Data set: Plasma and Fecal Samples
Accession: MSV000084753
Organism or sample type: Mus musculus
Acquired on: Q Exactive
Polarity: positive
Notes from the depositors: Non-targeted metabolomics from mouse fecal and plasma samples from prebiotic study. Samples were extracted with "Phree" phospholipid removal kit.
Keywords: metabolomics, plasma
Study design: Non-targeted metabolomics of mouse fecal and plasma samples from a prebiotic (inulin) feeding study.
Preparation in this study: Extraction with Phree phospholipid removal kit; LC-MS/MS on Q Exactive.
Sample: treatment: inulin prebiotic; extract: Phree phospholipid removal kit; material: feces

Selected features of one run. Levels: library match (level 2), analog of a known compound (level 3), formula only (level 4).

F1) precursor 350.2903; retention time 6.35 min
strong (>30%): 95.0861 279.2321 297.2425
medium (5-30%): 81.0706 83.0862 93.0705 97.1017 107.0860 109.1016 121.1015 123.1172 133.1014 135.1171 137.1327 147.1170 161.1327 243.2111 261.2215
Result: Likely formula C18H36O5 ([M+NH4]+, ion C18H40NO5+). Likely class: Fatty Acyls. (p = 0.94).
Assigned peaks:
297.2425 C18H33O3+ loss of 2 H2O + NH3
279.2321 C18H31O2+ loss of H9NO3
261.2215 C18H29O+ loss of H11NO4
161.1327 C12H17+ loss of C6H23NO5
147.1170 C11H15+
137.1327 C10H17+
135.1171 C10H15+
133.1014 C10H13+
123.1172 C9H15+
121.1015 C9H13+
109.1016 C8H13+
107.0860 C8H11+
97.1017 C7H13+
95.0861 C7H11+
93.0705 C7H9+
83.0862 C6H11+
81.0706 C6H9+
Possible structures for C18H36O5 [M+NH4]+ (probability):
Isophloionolic acid, O=C(O)CCCCCCCC(O)C(O)CCCCCCCCO (19%)
something else (81%)

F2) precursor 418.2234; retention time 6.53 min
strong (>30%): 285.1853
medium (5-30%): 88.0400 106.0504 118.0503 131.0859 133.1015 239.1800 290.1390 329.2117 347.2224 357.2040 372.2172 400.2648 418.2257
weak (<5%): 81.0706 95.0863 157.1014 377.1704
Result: The ion is C23H32NO6+. Likely class: Prenol lipids. (p = 0.98).
Assigned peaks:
418.2257 C23H32NO6+ precursor
372.2172 C22H30NO4+ loss of CH2O2
347.2224 C21H31O4+ loss of C2HNO2
329.2117 C21H29O3+ loss of C2H3NO3
290.1390 C16H20NO4+ loss of C7H12O2
285.1853 C19H25O2+ loss of C4H7NO4
239.1800 C18H23+ loss of C5H9NO6
157.1014 C12H13+
133.1015 C10H13+
131.0859 C10H11+
118.0503 C4H8NO3+
106.0504 C3H8NO3+
88.0400 C3H6NO2+

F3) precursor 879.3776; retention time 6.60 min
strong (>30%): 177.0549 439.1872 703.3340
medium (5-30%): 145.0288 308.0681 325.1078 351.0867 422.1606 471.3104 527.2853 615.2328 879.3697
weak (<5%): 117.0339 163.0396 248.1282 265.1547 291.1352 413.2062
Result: Likely formula C48H54N4O12 ([M+H]+, ion C48H55N4O12+). (p = 0.93).
Assigned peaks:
703.3340 C38H47N4O9+ loss of C10H8O3
439.1872 C24H27N2O6+
422.1606 C24H24NO6+
351.0867 C20H15O6+
308.0681 C16H10N3O4+
265.1547 C14H21N2O3+
177.0549 C10H9O3+
163.0396 C9H7O3+
145.0288 C9H5O2+
117.0339 C8H5O+
Possible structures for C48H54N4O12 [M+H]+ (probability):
COc1cc(C=CC(=O)NCCCCNC(=O)C=Cc2cc(OC)c3c(c2)C(C(=O)NCCCCNC(=O)C=Cc2ccc(O)c(OC)c2)C(c2ccc(O)c(OC)c2)O3)ccc1O (in silico) (14%)
something else (86%)

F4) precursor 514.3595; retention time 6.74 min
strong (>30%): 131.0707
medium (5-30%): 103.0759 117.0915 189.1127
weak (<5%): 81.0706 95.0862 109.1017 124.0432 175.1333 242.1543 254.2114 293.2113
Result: Likely formula C24H48O10 ([M+NH4]+, ion C24H52NO10+). (p = 0.95).
Assigned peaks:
189.1127 C9H17O4+
131.0707 C6H11O3+
117.0915 C6H13O2+
103.0759 C5H11O2+
Possible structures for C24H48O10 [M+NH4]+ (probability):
CC(O)COC(C)COC(C)COC(C)COC(C)COC(C)COC(C)COC(C)C(=O)O (in silico) (12%)
CC(O)COC(C)COC(C)COC(C)C(=O)OC(C)COC(C)COC(C)COC(C)CO (7%)
CC(O)COC(C)COC(C)COC(C)COC(C)COC(C)COC(C)COCCC(=O)O (5%)
something else (76%)

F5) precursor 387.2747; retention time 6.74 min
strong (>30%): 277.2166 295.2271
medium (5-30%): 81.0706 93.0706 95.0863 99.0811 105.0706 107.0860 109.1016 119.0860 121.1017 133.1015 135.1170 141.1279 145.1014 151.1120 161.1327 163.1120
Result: Likely formula C21H38O6 ([M+H]+, ion C21H39O6+). (p = 0.94).
Assigned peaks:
295.2271 C18H31O3+ loss of C3H8O3
277.2166 C18H29O2+ loss of C3H10O4
163.1120 C11H15O+
161.1327 C12H17+
151.1120 C10H15O+
145.1014 C11H13+
141.1279 C9H17O+
135.1170 C10H15+
133.1015 C10H13+
121.1017 C9H13+
119.0860 C9H11+
109.1016 C8H13+
107.0860 C8H11+
105.0706 C8H9+
99.0811 C6H11O+
95.0863 C7H11+
93.0706 C7H9+
81.0706 C6H9+

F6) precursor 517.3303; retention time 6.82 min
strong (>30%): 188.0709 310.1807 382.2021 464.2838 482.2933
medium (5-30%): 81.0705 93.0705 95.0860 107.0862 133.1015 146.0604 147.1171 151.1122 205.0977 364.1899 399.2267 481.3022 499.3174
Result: Likely formula C29H44N2O6 ([M+H]+, ion C29H45N2O6+). Likely class: Carboxylic acids and derivatives. (p = 0.97).
Assigned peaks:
499.3174 C29H43N2O5+ loss of H2O
482.2933 C29H40NO5+ loss of H2O + NH3
364.1899 C20H28O6+•
310.1807 C20H24NO2+
205.0977 C11H13N2O2+
188.0709 C11H10NO2+
151.1122 C10H15O+
147.1171 C11H15+
146.0604 C9H8NO+
133.1015 C10H13+
107.0862 C8H11+
95.0860 C7H11+
93.0705 C7H9+
81.0705 C6H9+

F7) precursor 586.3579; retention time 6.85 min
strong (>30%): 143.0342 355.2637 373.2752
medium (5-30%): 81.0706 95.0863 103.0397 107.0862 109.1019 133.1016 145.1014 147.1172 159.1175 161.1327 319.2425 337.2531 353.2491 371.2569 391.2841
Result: Likely formula C30H48O10 ([M+NH4]+, ion C30H52NO10+). Likely class: Steroids and steroid derivatives. (p = 0.91).
Assigned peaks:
391.2841 C24H39O4+ loss of C6H13NO6
373.2752 C24H37O3+
319.2425 C24H31+
161.1327 C12H17+
159.1175 C12H15+
147.1172 C11H15+
145.1014 C11H13+
143.0342 C6H7O4+
133.1016 C10H13+
109.1019 C8H13+
107.0862 C8H11+
103.0397 C4H7O3+
95.0863 C7H11+
81.0706 C6H9+

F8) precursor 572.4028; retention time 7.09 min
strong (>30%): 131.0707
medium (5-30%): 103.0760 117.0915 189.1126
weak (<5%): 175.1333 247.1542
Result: Likely formula C27H54O11 ([M+NH4]+, ion C27H58NO11+). Likely class: Organooxygen compounds. (p = 0.99).
Assigned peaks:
189.1126 C9H17O4+
131.0707 C6H11O3+
117.0915 C6H13O2+
103.0760 C5H11O2+
Possible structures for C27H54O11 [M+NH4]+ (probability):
CC(O)COC(C)COC(C)COC(C)COC(C)COC(C)COC(C)COC(C)COC(C)C(=O)O (in silico) (21%)
CC(O)COC(C)COC(C)COC(C)C(=O)OC(C)COC(C)COC(C)COC(C)COC(C)CO (6%)
CC(O)COC(C)COC(C)COC(C)COC(C)COC(C)COC(C)COC(C)COCCC(=O)O (4%)
something else (69%)

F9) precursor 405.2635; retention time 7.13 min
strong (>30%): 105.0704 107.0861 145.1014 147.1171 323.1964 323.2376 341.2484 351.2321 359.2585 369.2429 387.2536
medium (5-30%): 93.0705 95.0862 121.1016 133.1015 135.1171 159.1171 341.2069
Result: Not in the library, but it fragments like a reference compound (CC(CCC(=O)O)C1CCC2C3C(=O)C(O)C4CC(O)CCC4(C)C3CCC12C) offset by -2.0157 = -H2. Ion C24H37O5+, neutral C24H36O5. Treat the relationship as a lead only.
Assigned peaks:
387.2536 C24H35O4+ loss of H2O
369.2429 C24H33O3+ loss of 2 H2O
351.2321 C24H31O2+ loss of 3 H2O
341.2484 C23H33O2+ loss of CH2O2 + H2O
323.2376 C23H31O+ loss of CH6O4
159.1171 C12H15+
147.1171 C11H15+
145.1014 C11H13+
135.1171 C10H15+
133.1015 C10H13+
121.1016 C9H13+
107.0861 C8H11+
105.0704 C8H9+
95.0862 C7H11+
93.0705 C7H9+

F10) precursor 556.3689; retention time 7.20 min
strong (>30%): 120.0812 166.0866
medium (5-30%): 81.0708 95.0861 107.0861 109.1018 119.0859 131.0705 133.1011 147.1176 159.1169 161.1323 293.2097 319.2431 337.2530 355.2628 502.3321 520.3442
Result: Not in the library, but it fragments like Met-bMCA (CSCCC(NC(=O)CCC(C)C1CCC2C3C(O)C(O)C4CC(O)CCC4(C)C3CCC12C)C(=O)O) offset by +16.0313 = +CH4. So [M+H]+ of C30H53NO6S. The scaffold is a hypothesis.
Assigned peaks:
166.0866 C9H12NO2+
161.1323 C12H17+
159.1169 C12H15+
147.1176 C11H15+
133.1011 C10H13+
120.0812 C8H10N+
119.0859 C9H11+
109.1018 C8H13+
95.0861 C7H11+
81.0708 C6H9+

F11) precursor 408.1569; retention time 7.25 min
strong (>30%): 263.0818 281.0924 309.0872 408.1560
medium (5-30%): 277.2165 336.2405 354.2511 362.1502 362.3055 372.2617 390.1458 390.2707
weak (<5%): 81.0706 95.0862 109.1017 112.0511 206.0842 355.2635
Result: Likely formula C22H21N3O5 ([M+H]+, ion C22H22N3O5+). (p = 0.92).
Assigned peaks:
408.1560 C22H22N3O5+ precursor
390.1458 C22H20N3O4+ loss of H2O
362.1502 C21H20N3O3+ loss of CH2O2
309.0872 C17H13N2O4+ loss of C5H9NO
281.0924 C16H13N2O3+ loss of C6H9NO2
263.0818 C16H11N2O2+ loss of C6H11NO3
112.0511 C4H6N3O+
95.0862 C7H11+
81.0706 C6H9+
Possible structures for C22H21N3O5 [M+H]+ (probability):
CC(C)C(NC(=O)c1cc2c([nH]c3ccccc32)c(-c2ccc(CO)o2)n1)C(=O)O (in silico) (23%)
something else (77%)

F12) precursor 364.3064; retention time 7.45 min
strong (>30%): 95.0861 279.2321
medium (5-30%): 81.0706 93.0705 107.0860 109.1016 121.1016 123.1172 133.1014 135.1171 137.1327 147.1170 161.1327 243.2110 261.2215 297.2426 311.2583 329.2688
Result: Likely formula C19H38O5 ([M+NH4]+, ion C19H42NO5+). Likely class: Fatty Acyls. (p = 0.98).
Assigned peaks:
329.2688 C19H37O4+ loss of H2O + NH3
311.2583 C19H35O3+ loss of 2 H2O + NH3
297.2426 C18H33O3+ loss of CH9NO2
279.2321 C18H31O2+ loss of CH11NO3
261.2215 C18H29O+ loss of CH13NO4
161.1327 C12H17+
147.1170 C11H15+
137.1327 C10H17+
135.1171 C10H15+
133.1014 C10H13+
123.1172 C9H15+
121.1016 C9H13+
109.1016 C8H13+
107.0860 C8H11+
95.0861 C7H11+
93.0705 C7H9+
81.0706 C6H9+

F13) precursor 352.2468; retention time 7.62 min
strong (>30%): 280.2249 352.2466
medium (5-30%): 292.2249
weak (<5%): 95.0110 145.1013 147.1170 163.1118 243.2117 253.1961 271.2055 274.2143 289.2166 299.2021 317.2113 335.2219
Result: Likely formula C18H35NO4 ([M+Na]+, ion C18H35NNaO4+). (p = 0.98).
Assigned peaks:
352.2466 C18H35NNaO4+ precursor
335.2219 C18H32NaO4+ loss of NH3
292.2249 C16H31NNaO2+ loss of C2H4O2
280.2249 C15H31NNaO2+ loss of C3H4O2
95.0110 C3H4NaO2+
Possible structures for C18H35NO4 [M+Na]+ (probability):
3-[2-carboxyethyl(dodecyl)amino]propanoic acid, CCCCCCCCCCCCN(CCC(=O)O)CCC(=O)O (21%)
O=C(O)CCCCCCCCCCCCCCNCCC(=O)O (in silico) (5%)
something else (74%)

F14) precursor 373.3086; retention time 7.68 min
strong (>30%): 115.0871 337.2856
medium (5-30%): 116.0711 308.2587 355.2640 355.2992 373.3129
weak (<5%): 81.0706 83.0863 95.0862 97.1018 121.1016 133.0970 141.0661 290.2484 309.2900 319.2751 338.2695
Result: Likely formula C20H40N2O4 ([M+H]+, ion C20H41N2O4+). Likely class: Carboxylic acids and derivatives. (p = 0.96).
Assigned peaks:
338.2695 C20H36NO3+ loss of H2O + NH3
337.2856 C20H37N2O2+ loss of 2 H2O
308.2587 C19H34NO2+ loss of CH7NO2
116.0711 C5H10NO2+
115.0871 C5H11N2O+

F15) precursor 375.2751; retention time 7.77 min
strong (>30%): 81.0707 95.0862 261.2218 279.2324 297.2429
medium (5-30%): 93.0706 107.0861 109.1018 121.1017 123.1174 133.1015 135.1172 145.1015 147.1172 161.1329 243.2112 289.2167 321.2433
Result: Likely formula C20H38O6 ([M+H]+, ion C20H39O6+). Likely class: Fatty Acyls. (p = 0.99).
Assigned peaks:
321.2433 C20H33O3+ loss of 3 H2O
297.2429 C18H33O3+ loss of C2H6O3
289.2167 C19H29O2+ loss of CH10O4
279.2324 C18H31O2+ loss of C2H8O4
261.2218 C18H29O+ loss of C2H10O5
243.2112 C18H27+ loss of C2H12O6
161.1329 C12H17+
147.1172 C11H15+
145.1015 C11H13+
135.1172 C10H15+
133.1015 C10H13+
123.1174 C9H15+
121.1017 C9H13+
109.1018 C8H13+
107.0861 C8H11+
95.0862 C7H11+
93.0706 C7H9+
81.0707 C6H9+

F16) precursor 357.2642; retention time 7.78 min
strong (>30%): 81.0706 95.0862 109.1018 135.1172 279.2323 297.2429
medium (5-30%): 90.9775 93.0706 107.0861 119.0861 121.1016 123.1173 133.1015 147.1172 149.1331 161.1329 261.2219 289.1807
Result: The ion is C20H37O5+. (p = 1.00).
Assigned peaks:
297.2429 C18H33O3+ loss of C2H4O2
279.2323 C18H31O2+ loss of C2H6O3
261.2219 C18H29O+ loss of C2H8O4
161.1329 C12H17+ loss of C8H20O5
149.1331 C11H17+
147.1172 C11H15+
135.1172 C10H15+
133.1015 C10H13+
123.1173 C9H15+
121.1016 C9H13+
119.0861 C9H11+
109.1018 C8H13+
107.0861 C8H11+
95.0862 C7H11+
93.0706 C7H9+
81.0706 C6H9+

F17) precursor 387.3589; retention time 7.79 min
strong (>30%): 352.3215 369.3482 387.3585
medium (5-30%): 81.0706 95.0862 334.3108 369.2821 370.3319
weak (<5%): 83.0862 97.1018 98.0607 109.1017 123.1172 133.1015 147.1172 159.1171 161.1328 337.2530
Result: Likely formula C22H46N2O3 ([M+H]+, ion C22H47N2O3+). (p = 0.83).
Assigned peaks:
387.3585 C22H47N2O3+ precursor
370.3319 C22H44NO3+ loss of NH3
369.3482 C22H45N2O2+ loss of H2O
352.3215 C22H42NO2+ loss of H2O + NH3
334.3108 C22H40NO+ loss of 2 H2O + NH3
159.1171 C12H15+
109.1017 C8H13+
95.0862 C7H11+
81.0706 C6H9+
Possible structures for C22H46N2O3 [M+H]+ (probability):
CCCCCCCCC(O)C(O)CCCCCCCC(=O)NCCCCN (in silico) (10%)
something else (90%)

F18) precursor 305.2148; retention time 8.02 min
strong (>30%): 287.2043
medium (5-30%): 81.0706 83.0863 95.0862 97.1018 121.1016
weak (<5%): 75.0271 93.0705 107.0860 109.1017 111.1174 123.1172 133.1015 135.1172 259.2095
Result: The ion is C16H33O3S+. (p = 0.96).
Assigned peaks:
287.2043 C16H31O2S+ loss of H2O
259.2095 C15H31OS+ loss of CH2O2
121.1016 C9H13+ loss of C7H20O3S
109.1017 C8H13+ loss of C8H20O3S
97.1018 C7H13+
95.0862 C7H11+
83.0863 C6H11+
81.0706 C6H9+

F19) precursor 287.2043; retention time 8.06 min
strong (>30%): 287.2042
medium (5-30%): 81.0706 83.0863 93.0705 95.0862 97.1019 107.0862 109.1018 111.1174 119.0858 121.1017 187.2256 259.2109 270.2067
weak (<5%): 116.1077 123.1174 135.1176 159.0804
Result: The ion is C16H31O2S+. This ion alone may not settle the call. (p = 0.95).
Assigned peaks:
287.2042 C16H31O2S+ precursor
259.2109 C15H31OS+ loss of CO
135.1176 C10H15+ loss of C6H16O2S
123.1174 C9H15+ loss of C7H16O2S
121.1017 C9H13+ loss of C7H18O2S
119.0858 C9H11+ loss of C7H20O2S
111.1174 C8H15+ loss of C8H16O2S
109.1018 C8H13+ loss of C8H18O2S
107.0862 C8H11+ loss of C8H20O2S
97.1019 C7H13+ loss of C9H18O2S
95.0862 C7H11+ loss of C9H20O2S
93.0705 C7H9+ loss of C9H22O2S
83.0863 C6H11+
81.0706 C6H9+

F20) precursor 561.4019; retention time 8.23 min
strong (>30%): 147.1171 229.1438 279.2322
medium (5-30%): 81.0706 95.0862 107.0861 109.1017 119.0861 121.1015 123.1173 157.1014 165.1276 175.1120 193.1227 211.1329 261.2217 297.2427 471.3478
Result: Likely formula C30H56O9 ([M+H]+, ion C30H57O9+). (p = 0.95).
Assigned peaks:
471.3478 C30H47O4+ loss of H10O5
297.2427 C18H33O3+
279.2322 C18H31O2+
261.2217 C18H29O+
229.1438 C12H21O4+
211.1329 C12H19O3+
193.1227 C12H17O2+
175.1120 C12H15O+
165.1276 C11H17O+
157.1014 C12H13+
147.1171 C11H15+
123.1173 C9H15+
121.1015 C9H13+
119.0861 C9H11+
109.1017 C8H13+
107.0861 C8H11+
95.0862 C7H11+
81.0706 C6H9+

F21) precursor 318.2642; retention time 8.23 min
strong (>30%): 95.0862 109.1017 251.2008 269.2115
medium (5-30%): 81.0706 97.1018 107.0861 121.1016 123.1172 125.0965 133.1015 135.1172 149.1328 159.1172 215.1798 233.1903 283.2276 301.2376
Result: Likely formula C17H32O4 ([M+NH4]+, ion C17H36NO4+). Likely class: Fatty Acyls. (p = 0.97).
Assigned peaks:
301.2376 C17H33O4+ loss of NH3
283.2276 C17H31O3+ loss of H2O + NH3
269.2115 C16H29O3+ loss of CH7NO
251.2008 C16H27O2+ loss of CH9NO2
233.1903 C16H25O+ loss of CH11NO3
215.1798 C16H23+ loss of CH13NO4
159.1172 C12H15+ loss of C5H21NO4
149.1328 C11H17+ loss of C6H19NO4
135.1172 C10H15+ loss of C7H21NO4
133.1015 C10H13+ loss of C7H23NO4
125.0965 C8H13O+ loss of C9H23NO3
123.1172 C9H15+ loss of C8H21NO4
121.1016 C9H13+ loss of C8H23NO4
109.1017 C8H13+
107.0861 C8H11+
97.1018 C7H13+
95.0862 C7H11+
81.0706 C6H9+
Possible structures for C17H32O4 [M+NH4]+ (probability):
methyl 16-hydroxy-9-oxohexadecanoate, COC(=O)CCCCCCCC(=O)CCCCCCCO (35%)
methyl 16-hydroxy-8-oxohexadecanoate, COC(=O)CCCCCCC(=O)CCCCCCCCO (4%)
methyl 8-[3-(6-hydroxyhexyl)oxiran-2-yl]octanoate, COC(=O)CCCCCCCC1OC1CCCCCCO (4%)
something else (57%)

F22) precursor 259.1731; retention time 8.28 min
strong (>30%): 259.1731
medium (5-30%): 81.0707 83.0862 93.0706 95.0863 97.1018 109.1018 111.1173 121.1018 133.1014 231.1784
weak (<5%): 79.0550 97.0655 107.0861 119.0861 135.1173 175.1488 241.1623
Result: The ion is C14H27O2S+. (p = 0.97).
Assigned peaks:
259.1731 C14H27O2S+ precursor
241.1623 C14H25OS+ loss of H2O
231.1784 C13H27OS+ loss of CO
175.1488 C13H19+ loss of CH8O2S
135.1173 C10H15+ loss of C4H12O2S
133.1014 C10H13+ loss of C4H14O2S
121.1018 C9H13+ loss of C5H14O2S
119.0861 C9H11+ loss of C5H16O2S
111.1173 C8H15+ loss of C6H12O2S
109.1018 C8H13+ loss of C6H14O2S
107.0861 C8H11+ loss of C6H16O2S
97.1018 C7H13+ loss of C7H14O2S
97.0655 C6H9O+ loss of C8H18OS
95.0863 C7H11+ loss of C7H16O2S
93.0706 C7H9+ loss of C7H18O2S
83.0862 C6H11+ loss of C8H16O2S
81.0707 C6H9+ loss of C8H18O2S
79.0550 C6H7+ loss of C8H20O2S

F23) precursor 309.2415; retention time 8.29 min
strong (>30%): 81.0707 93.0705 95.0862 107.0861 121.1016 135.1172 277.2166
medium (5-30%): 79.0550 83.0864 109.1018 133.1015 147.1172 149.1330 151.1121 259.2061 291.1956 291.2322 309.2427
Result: Level 3: related to FA 20:3, with +O -CH2 (+1.9793 Da). Ion C19H33O3+, neutral C19H32O3. The scaffold is a hypothesis.
Assigned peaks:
309.2427 C19H33O3+ precursor
291.2322 C19H31O2+ loss of H2O
151.1121 C10H15O+ loss of C9H18O2
149.1330 C11H17+ loss of C8H16O3
147.1172 C11H15+ loss of C8H18O3
135.1172 C10H15+ loss of C9H18O3
133.1015 C10H13+ loss of C9H20O3
121.1016 C9H13+ loss of C10H20O3
109.1018 C8H13+
107.0861 C8H11+
95.0862 C7H11+
93.0705 C7H9+
83.0864 C6H11+
81.0707 C6H9+
79.0550 C6H7+

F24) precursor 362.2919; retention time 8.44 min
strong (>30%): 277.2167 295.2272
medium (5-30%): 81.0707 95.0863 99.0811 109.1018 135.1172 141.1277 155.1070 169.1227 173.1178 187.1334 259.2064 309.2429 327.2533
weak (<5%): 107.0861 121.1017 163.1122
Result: Likely formula C19H36O5 ([M+NH4]+, ion C19H40NO5+). Likely class: Fatty Acyls. (p = 0.98).
Assigned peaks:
327.2533 C19H35O4+ loss of H2O + NH3
309.2429 C19H33O3+ loss of 2 H2O + NH3
295.2272 C18H31O3+ loss of CH9NO2
277.2167 C18H29O2+ loss of CH11NO3
259.2064 C18H27O+ loss of CH13NO4
187.1334 C10H19O3+ loss of C9H21NO2
173.1178 C9H17O3+ loss of C10H23NO2
169.1227 C10H17O2+ loss of C9H23NO3
163.1122 C11H15O+ loss of C8H25NO4
155.1070 C9H15O2+
141.1277 C9H17O+
135.1172 C10H15+
121.1017 C9H13+
109.1018 C8H13+
107.0861 C8H11+
99.0811 C6H11O+
95.0863 C7H11+
81.0707 C6H9+

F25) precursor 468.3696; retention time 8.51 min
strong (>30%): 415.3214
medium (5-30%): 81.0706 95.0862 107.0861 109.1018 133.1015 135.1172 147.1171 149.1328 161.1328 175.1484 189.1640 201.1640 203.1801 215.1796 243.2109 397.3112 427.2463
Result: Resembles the [M+NH4]+ spectrum of ChenoDeoxyCholic acid (CC(CCC(=O)O)C1CCC2C3C(O)CC4CC(O)CCC4(C)C3CCC12C, m/z 410.3265); the precursor differs by +C3H6O. That gives C27H46O5 ([M+NH4]+). The scaffold is a hypothesis.
Assigned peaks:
415.3214 C27H43O3+ loss of 2 H2O + NH3
397.3112 C27H41O2+ loss of H9NO3
243.2109 C18H27+
215.1796 C16H23+
201.1640 C15H21+
189.1640 C14H21+
175.1484 C13H19+
161.1328 C12H17+
149.1328 C11H17+
147.1171 C11H15+
135.1172 C10H15+
133.1015 C10H13+
109.1018 C8H13+
107.0861 C8H11+
95.0862 C7H11+
81.0706 C6H9+

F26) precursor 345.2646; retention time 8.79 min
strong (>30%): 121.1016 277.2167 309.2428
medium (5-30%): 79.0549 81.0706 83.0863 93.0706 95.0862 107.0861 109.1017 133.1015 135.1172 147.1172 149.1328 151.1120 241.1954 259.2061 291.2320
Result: Likely formula C19H36O5 ([M+H]+, ion C19H37O5+). Likely class: Fatty Acyls. (p = 0.99).
Assigned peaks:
309.2428 C19H33O3+ loss of 2 H2O
291.2320 C19H31O2+ loss of 3 H2O
277.2167 C18H29O2+ loss of CH8O3
259.2061 C18H27O+ loss of CH10O4
241.1954 C18H25+ loss of CH12O5
151.1120 C10H15O+ loss of C9H22O4
149.1328 C11H17+ loss of C8H20O5
147.1172 C11H15+ loss of C8H22O5
135.1172 C10H15+
133.1015 C10H13+
121.1016 C9H13+
109.1017 C8H13+
107.0861 C8H11+
95.0862 C7H11+
93.0706 C7H9+
83.0863 C6H11+
81.0706 C6H9+
79.0549 C6H7+

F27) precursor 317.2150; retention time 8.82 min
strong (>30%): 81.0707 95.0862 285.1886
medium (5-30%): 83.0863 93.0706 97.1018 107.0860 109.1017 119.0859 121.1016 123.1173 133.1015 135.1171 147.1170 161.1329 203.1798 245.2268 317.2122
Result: Precursor ion composition C17H33O3S+; no structure assigned.
Assigned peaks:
317.2122 C17H33O3S+ precursor
285.1886 C16H29O2S+ loss of CH4O
203.1798 C15H23+ loss of C2H10O3S
161.1329 C12H17+ loss of C5H16O3S
147.1170 C11H15+ loss of C6H18O3S
135.1171 C10H15+ loss of C7H18O3S
133.1015 C10H13+ loss of C7H20O3S
123.1173 C9H15+ loss of C8H18O3S
121.1016 C9H13+ loss of C8H20O3S
119.0859 C9H11+ loss of C8H22O3S
109.1017 C8H13+
107.0860 C8H11+
97.1018 C7H13+
95.0862 C7H11+
93.0706 C7H9+
83.0863 C6H11+
81.0707 C6H9+

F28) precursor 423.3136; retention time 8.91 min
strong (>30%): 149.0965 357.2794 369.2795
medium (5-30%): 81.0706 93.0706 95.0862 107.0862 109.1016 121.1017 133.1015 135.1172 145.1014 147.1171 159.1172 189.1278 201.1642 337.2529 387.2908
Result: Formula C25H42O5, ion [M+H]+. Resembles Cholic Acid, Methyl Ester (COC(=O)CCC(C)C1CCC2C3C(O)CC4CC(O)CCC4(C)C3CC(O)C12C) but not peak for peak; possibly an isomer. The isomer COC(=O)CCC(C)C1CCC2C3C(O)C(O)C4CC(O)CCC4(C)C3CCC12C fits about as well. Belongs to Steroids and steroid derivatives.
Assigned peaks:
387.2908 C25H39O3+ loss of 2 H2O
369.2795 C25H37O2+ loss of 3 H2O
337.2529 C24H33O+ loss of CH10O4
201.1642 C15H21+
159.1172 C12H15+
147.1171 C11H15+
145.1014 C11H13+
135.1172 C10H15+
133.1015 C10H13+
121.1017 C9H13+
109.1016 C8H13+
107.0862 C8H11+
95.0862 C7H11+
81.0706 C6H9+

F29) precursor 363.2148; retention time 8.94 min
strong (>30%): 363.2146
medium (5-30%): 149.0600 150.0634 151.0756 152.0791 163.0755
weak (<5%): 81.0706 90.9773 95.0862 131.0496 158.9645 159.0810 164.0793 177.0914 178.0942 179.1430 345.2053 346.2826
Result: The ion is C19H32NaO5+. This ion alone may not settle the call. (p = 0.95).
Assigned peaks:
363.2146 C19H32NaO5+ precursor
345.2053 C19H30NaO4+ loss of H2O
179.1430 C12H19O+ loss of C7H13NaO4
177.0914 C11H13O2+ loss of C8H19NaO3
163.0755 C10H11O2+
159.0810 C11H11O+
151.0756 C9H11O2+
149.0600 C9H9O2+
131.0496 C9H7O+
95.0862 C7H11+
81.0706 C6H9+
